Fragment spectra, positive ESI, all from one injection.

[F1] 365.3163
**+++ [> 33 %]** 292.2269 [C18H30NO2+ (loss of C4H11N)] 123.1164 [C9H15+]
**++ [8–33 %]** 365.3157 [C22H41N2O2+ (precursor)] 226.1795 [C13H24NO2+]
**+ [≤ 8 %]** 222.1492
What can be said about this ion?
C22H41N2O2+; most likely C22H40N2O2 as [M+H]+. No structure assigned. RT 12.5 min.
Possible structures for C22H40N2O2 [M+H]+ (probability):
- CCC(C)(CC)C1C(=O)N(C2CC(C)(C)NC(C)(C)C2)C(=O)C1C(C)C 0.06
- CCCCCCCCCC1CC(=O)N(C2CC(C)(C)NC(C)(C)C2)C1=O (in silico) 0.04
- not listed 0.90

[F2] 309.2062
**+++ [> 33 %]** 111.0436 [C6H7O2+]
**++ [8–33 %]** 99.0435 [C5H7O2+] 83.0487 [C5H7O+] 97.0643 [C6H9O+] 109.1006 [C8H13+] 93.0695 [C7H9+]
**+ [≤ 8 %]** 107.0486 [C7H7O+] 161.0960 [C11H13O+] 95.0850 [C7H11+] 107.0851 [C8H11+] 95.0485 [C6H7O+] 137.0959 [C9H13O+] 273.1844 133.1008 [C10H13+] 81.0694 [C6H9+] 123.0798 [C8H11O+] 91.0538 [C7H7+] 125.0956 [C8H13O+] 149.0956 [C10H13O+] 105.0694 [C8H9+] 119.0848 [C9H11+] 175.1107 [C12H15O+] 109.0645 [C7H9O+] 135.0798 [C9H11O+] 121.1009 [C9H13+]
What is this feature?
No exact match. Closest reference: FA 18:3;O2 ([M+H-H2O]+ 293.2111), shifted by +15.9949 (+O). 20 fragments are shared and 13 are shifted. That gives C18H29O4+. The scaffold is a hypothesis. RT 12.5 min.

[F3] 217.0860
**+++ [> 33 %]** 161.0593 [C10H9O2+ (loss of C3H4O)] 133.0643 [C9H9O+ (loss of C4H4O2)] 105.0694 [C8H9+]
**++ [8–33 %]** 119.0490 [C8H7O+ (loss of C5H6O2)]
**+ [≤ 8 %]** 103.8753
What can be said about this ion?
Ion formula C13H13O3+; adduct and structure open. RT 12.5 min.

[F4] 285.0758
**+++ [> 33 %]** 285.0755 [C16H13O5+ (precursor)]
**++ [8–33 %]** 270.0521 [C15H10O5+•] 242.0571 [C14H10O4+•]
**+ [≤ 8 %]** 106.0645 211.0529 185.0377 183.0221 134.0607 130.0647 145.1019
Best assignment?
C16H13O5+; most likely C16H12O5 as [M+H]+. No structure assigned. RT 12.6 min.
Possible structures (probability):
- 2-(3-hydroxy-4-methoxyphenyl)chromenylium-5,7-diol, COc1ccc(-c2ccc3c(O)cc(O)cc3[o+]2)cc1O as [M]+ 0.11
- Obtusifolin, COc1c(O)c(C)cc2c1C(=O)c1c(O)cccc1C2=O as [M+H]+ 0.07
- Genkwanin, COc1cc(O)c2c(=O)cc(-c3ccc(O)cc3)oc2c1 as [M+H]+ 0.06
- not listed 0.76

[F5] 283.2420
**+++ [> 33 %]** 283.2419 [C21H31+ (precursor)] 201.1634 [C15H21+ (loss of C6H10)] 187.1478 [C14H19+ (loss of C7H12)]
**++ [8–33 %]** 173.1320 [C13H17+] 175.1478 [C13H19+] 268.0725 189.1632 [C14H21+ (loss of C7H10)] 159.1160 [C12H15+] 227.1789 [C17H23+ (loss of C4H8)] 145.1006 [C11H13+] 133.1006 [C10H13+] 147.1166 [C11H15+] 213.1638 [C16H21+ (loss of C5H10)] 121.1008 [C9H13+] 93.0694 [C7H9+] 81.0693 [C6H9+] 131.0855 [C10H11+] 119.0849 [C9H11+] 95.0849 [C7H11+] 105.0693 [C8H9+] 161.1323 [C12H17+] 149.1324 [C11H17+] 107.0853 [C8H11+] 240.0780 135.1162 [C10H15+] 109.1012 [C8H13+] 199.1487 157.1004 [C12H13+] 215.1792 [C16H23+ (loss of C5H8)] 83.0850 [C6H11+]
**+ [≤ 8 %]** 185.1325 [C14H17+ (loss of C7H14)] 255.0670 131.9545 91.0538 [C7H7+]
Identity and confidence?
Ion formula C21H31+; adduct and structure open. RT 12.6 min.
Possible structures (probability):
- C=CC1CCC2C3C(O)CC4CC(O)CCC4(C)C3CCC12C as [M+H-2H2O]+ 0.11
- C=CC1CCC2C3CCC4CC(O)CCC4(C)C3CC(O)C12C as [M+H-2H2O]+ 0.07
- C=CC1CCC2C(=CC=C3CCCCC3=C)CCCC12C as [M+H]+ 0.05
- not listed 0.77

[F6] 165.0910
**+++ [> 33 %]** 105.0694 [C8H9+ (loss of C2H4O2)] 119.0850 [C9H11+ (loss of CH2O2)] 121.1006 [C9H13+ (loss of CO2)]
**++ [8–33 %]** 103.0537 [C8H7+ (loss of C2H6O2)] 123.0799 91.0537 [C7H7+ (loss of C3H6O2)] 95.0486 [C6H7O+ (loss of C4H6O)]
**+ [≤ 8 %]** 93.0694 106.0771 147.0799 133.0757 105.0441
Annotation?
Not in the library, but it fragments like 6-Methylcoumarin (Cc1ccc2oc(=O)ccc2c1) offset by +4.0313 = +H4. (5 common, 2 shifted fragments) That gives C10H12O2 ([M+H]+). Suggests four more hydrogens. The link is tentative. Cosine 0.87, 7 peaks. RT 12.6 min.

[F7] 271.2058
**+++ [> 33 %]** 171.1163 [C13H15+] 227.1791 [C17H23+ (loss of C2H4O)] 197.1322 [C15H17+ (loss of C4H10O)] 253.1949 [C19H25+ (loss of H2O)] 169.1004 [C13H13+]
**++ [8–33 %]** 213.1270 [C15H17O+ (loss of C4H10)] 271.2060 [C19H27O+ (precursor)] 145.1008 [C11H13+] 215.1423 [C15H19O+ (loss of C4H8)] 157.1004 [C12H13+] 173.1326 [C13H17+ (loss of C6H10O)] 97.0646 [C6H9O+] 87.0401
Best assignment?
Ion formula C19H27O+; adduct and structure open. May be an in-source fragment. RT 12.6 min.

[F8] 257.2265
**+++ [> 33 %]** 161.1324 [C12H17+ (loss of C7H12)] 147.1166 [C11H15+] 257.2270 [C19H29+ (precursor)] 95.0852 [C7H11+] 175.1481 [C13H19+ (loss of C6H10)] 109.1007 [C8H13+] 149.1322 [C11H17+]
**++ [8–33 %]** 135.1165 [C10H15+] 133.1009 [C10H13+] 105.0695 [C8H9+] 81.0695 [C6H9+] 83.0851 [C6H11+] 121.1007 [C9H13+] 107.0852 [C8H11+] 119.0852 [C9H11+] 201.1636 [C15H21+ (loss of C4H8)] 93.0695 [C7H9+] 189.1637 [C14H21+ (loss of C5H8)]
**+ [≤ 8 %]** 91.0538 [C7H7+] 187.1481 [C14H19+ (loss of C5H10)] 173.1329 123.1160 [C9H15+] 163.1473 [C12H19+ (loss of C7H10)] 145.1013
What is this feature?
Ion formula C19H29+; adduct and structure open. RT 12.6 min.
Possible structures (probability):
- Androstane-3,17-diol, CC12CCC3C(CCC4CC(O)CCC43C)C1CCC2O as [M+H-2H2O]+ 0.08
- CC12CCCC1C1CC=C3CC(O)CCC3(C)C1CC2 as [M+H-H2O]+ 0.08
- CC12CCCC=C1CCC1C2CCC2(C)C(O)CCC12 as [M+H-H2O]+ 0.08
- not listed 0.76

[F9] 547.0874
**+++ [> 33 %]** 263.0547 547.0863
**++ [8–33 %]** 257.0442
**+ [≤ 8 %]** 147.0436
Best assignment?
Not annotated. RT 12.7 min.

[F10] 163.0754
**+++ [> 33 %]** 105.0330 [C7H5O+ (loss of C3H6O)] 95.0486 [C6H7O+ (loss of C4H4O)]
**++ [8–33 %]** 117.0694 [C9H9+ (loss of CH2O2)]
**+ [≤ 8 %]** 91.0540 [C7H7+ (loss of C3H4O2)] 115.0540 [C9H7+ (loss of CH4O2)] 103.0535 [C8H7+ (loss of C2H4O2)] 107.0489 [C7H7O+ (loss of C3H4O)]
Identity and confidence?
Ion formula C10H11O2+; adduct and structure open. RT 12.7 min.

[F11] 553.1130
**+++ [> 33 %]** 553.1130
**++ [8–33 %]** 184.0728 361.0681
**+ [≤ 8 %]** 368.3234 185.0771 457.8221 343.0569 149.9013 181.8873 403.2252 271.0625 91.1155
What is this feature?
Unassigned. RT 12.7 min.

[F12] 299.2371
**+++ [> 33 %]** 281.2263 [C21H29+ (loss of H2O)] 189.1635 [C14H21+] 121.1007 [C9H13+] 175.1479 [C13H19+] 119.0851 [C9H11+] 133.1008 [C10H13+] 149.1321 [C11H17+] 159.1165 [C12H15+] 95.0851 [C7H11+] 185.1321 [C14H17+] 299.2368 [C21H31O+ (precursor)] 284.0680 173.1322 [C13H17+] 147.1164 [C11H15+]
**++ [8–33 %]** 145.1009 [C11H13+] 229.1949 [C17H25+ (loss of C4H6O)] 211.1477 [C16H19+ (loss of C5H12O)] 187.1479 [C14H19+] 107.0850 [C8H11+] 135.1165 [C10H15+] 105.0695 [C8H9+] 109.1007 [C8H13+] 93.0695 [C7H9+] 199.1479 [C15H19+] 161.1321 [C12H17+] 225.1633 [C17H21+ (loss of C4H10O)] 81.0695 [C6H9+] 241.1951 [C18H25+ (loss of C3H6O)] 229.1585 [C16H21O+ (loss of C5H10)] 157.1008 [C12H13+] 239.1793 [C18H23+ (loss of C3H8O)] 123.1163 [C9H15+] 171.1165 [C13H15+] 203.1432 [C14H19O+ (loss of C7H12)] 201.1635 [C15H21+ (loss of C6H10O)] 197.1323 [C15H17+]
Which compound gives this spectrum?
Ion formula C21H31O+; adduct and structure open. Likely class: Steroids and steroid derivatives. RT 12.8 min.

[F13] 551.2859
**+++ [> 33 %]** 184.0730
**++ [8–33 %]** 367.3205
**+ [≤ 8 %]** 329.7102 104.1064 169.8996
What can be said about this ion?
No annotation. RT 12.8 min.

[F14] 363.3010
**+++ [> 33 %]** 290.2114 [C18H28NO2+ (loss of C4H11N)]
**++ [8–33 %]** 123.1164 [C9H15+] 224.1640 [C13H22NO2+] 363.3015 [C22H39N2O2+ (precursor)]
**+ [≤ 8 %]** 262.2180 89.1066
Best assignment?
C22H39N2O2+; most likely C22H38N2O2 as [M+H]+. No structure assigned. RT 12.9 min.

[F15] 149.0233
**+++ [> 33 %]** 121.0279 [C7H5O2+ (loss of CO)] 149.0229 [C8H5O3+ (precursor)] 121.0391 111.0436 93.0330 [C6H5O+ (loss of C2O2)]
**+ [≤ 8 %]** 91.0538 97.1129
Which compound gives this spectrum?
Ion formula C8H5O3+; adduct and structure open. RT 12.9 min.

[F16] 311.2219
**+++ [> 33 %]** 95.0852 [C7H11+] 109.1008 [C8H13+] 139.1115 [C9H15O+] 151.1116 [C10H15O+] 275.2014 93.0695 [C7H9+] 119.0852 [C9H11+]
**++ [8–33 %]** 161.0959 [C11H13O+] 293.2121 99.0801 [C6H11O+] 155.1065 [C9H15O2+] 137.0959 [C9H13O+] 133.1009 [C10H13+] 81.0695 [C6H9+] 83.0488 [C5H7O+] 91.0538 [C7H7+] 95.0488 [C6H7O+] 107.0851 [C8H11+] 177.1274 [C12H17O+] 121.1009 [C9H13+] 85.0280 [C4H5O2+] 97.1009 [C7H13+] 83.0852 [C6H11+] 123.0802 [C8H11O+] 165.1274 [C11H17O+] 105.0695 [C8H9+] 127.1114 [C8H15O+] 97.0645 [C6H9O+] 191.1432 [C13H19O+] 159.1167 [C12H15+] 131.0853 [C10H11+] 117.0695 [C9H9+] 125.0959 [C8H13O+] 179.1066 [C11H15O2+] 113.0594 [C6H9O2+] 81.0332 [C5H5O+]
What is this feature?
Ion formula C18H31O4+; adduct and structure open. RT 13.0 min.

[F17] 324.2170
**+++ [> 33 %]** 86.0961 [C5H12N+] 151.1117 [C10H15O+] 133.1010 [C10H13+]
**++ [8–33 %]** 132.1016 [C6H14NO2+] 147.1167 [C11H15+] 105.0695 [C8H9+] 93.0695 [C7H9+] 109.0644 [C7H9O+] 278.2125
**+ [≤ 8 %]** 175.1118 [C12H15O+] 151.0752 131.0854 [C10H11+] 128.1067 [C7H14NO+] 193.1226 [C12H17O2+] 119.0852 [C9H11+] 91.0538 [C7H7+] 260.2016 165.1274 [C11H17O+] 111.0801 [C7H11O+] 107.0851 [C8H11+] 81.0696 [C6H9+] 149.0961 [C10H13O+]
Identity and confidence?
Level 2: JA-L-Ile | C18H29NO4 | [M+H]+ | CCC=CCC1C(=O)CCC1CC(=O)NC(C(=O)O)C(C)CC Isomers are not excluded. Class: Organic acids and derivatives > Carboxylic acids and derivatives. RT 13.0 min.

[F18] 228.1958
**+++ [> 33 %]** 95.0850 [C7H11+] 81.0695 [C6H9+] 109.1006 [C8H13+]
**++ [8–33 %]** 83.0851 [C6H11+] 133.1007 [C10H13+ (loss of C3H13NO2)] 93.0693 [C7H9+] 107.0851 [C8H11+]
**+ [≤ 8 %]** 97.1008 [C7H13+] 91.0537 [C7H7+] 119.0853 [C9H11+] 105.0695 [C8H9+] 123.1168 [C9H15+] 97.0644
Annotation?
Ion formula C13H26NO2+; adduct and structure open. RT 13.0 min.

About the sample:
Organism or sample type: Sorghum bicolor
Instrument: Orbitrap Fusion
Study design: Sorghum root metabolomics in response to colonization by arbuscular mycorrhizal fungi. Two sorghum accessions were inoculated with different mycorrhizal species or a mixture, and compared with non-inoculated roots.
Preparation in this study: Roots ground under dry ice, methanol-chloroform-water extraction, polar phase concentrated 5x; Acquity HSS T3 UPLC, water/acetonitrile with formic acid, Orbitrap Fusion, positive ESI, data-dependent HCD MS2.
Strain: accession PI29
Method: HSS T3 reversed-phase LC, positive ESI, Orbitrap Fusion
Material: root
Title: Sorghum Root Metabolomics
Keywords: Sorghum, root, plant
Accession: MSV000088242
